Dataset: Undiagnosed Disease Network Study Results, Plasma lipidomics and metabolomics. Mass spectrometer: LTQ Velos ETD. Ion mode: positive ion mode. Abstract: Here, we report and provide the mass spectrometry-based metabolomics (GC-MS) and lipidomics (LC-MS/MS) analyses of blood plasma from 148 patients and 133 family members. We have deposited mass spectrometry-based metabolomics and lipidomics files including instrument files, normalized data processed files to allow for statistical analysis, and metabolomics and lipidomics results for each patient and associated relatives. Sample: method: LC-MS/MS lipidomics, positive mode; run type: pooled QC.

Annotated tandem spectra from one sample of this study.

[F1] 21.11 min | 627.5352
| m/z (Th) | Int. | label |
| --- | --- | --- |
| 341.3058 | 100 | C21H41O3+ |
| 627.5350 | 37 | precursor |
| 95.0854 | 30 | C7H11+ |
| 119.0856 | 24 | C9H11+ |
| 203.1798 | 21 | C15H23+ |
| 91.0541 | 19 | C7H7+ |
| 109.1012 | 18 | C8H13+ |
| 133.1014 | 17 | C10H13+ |
| 105.0699 | 17 | C8H9+ |
| 93.0698 | 13 | C7H9+ |
| 395.3163 | 10 | C24H43O4+ |
| 121.1013 | 10 | C9H13+ |
| 97.1011 | 9 | C7H13+ |
| 123.1170 | 9 | C9H15+ |
| 131.0858 | 8 | C10H11+ |
| 147.1171 | 8 | C11H15+ |
| 117.0700 | 8 | C9H9+ |
| 107.0856 | 7 | C8H11+ |
Interpretation: Likely formula C41H72O5 ([M+H-H2O]+, ion C41H71O4+). Likely class: Glycerolipids.

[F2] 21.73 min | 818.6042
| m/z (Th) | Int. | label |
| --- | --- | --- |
| 759.5314 | 100 | C43H77NaO7P+ (loss of C3H9N) |
| 635.5389 | 85 |  |
| 146.9822 | 71 | C2H5NaO4P+ |
| 613.5571 | 29 |  |
| 760.5353 | 29 |  |
| 636.5412 | 22 |  |
| 614.5613 | 8 |  |
| 818.6057 | 5 | precursor |
| 429.2747 | 2 |  |
Interpretation: Likely formula C46H86NO7P ([M+Na]+, ion C46H86NNaO7P+). Likely class: Glycerophospholipids.

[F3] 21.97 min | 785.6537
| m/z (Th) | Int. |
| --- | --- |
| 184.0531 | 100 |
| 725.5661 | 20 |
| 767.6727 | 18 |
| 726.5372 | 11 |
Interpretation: [M+H]+ of SM 40:2;O2, C45H89N2O6P.
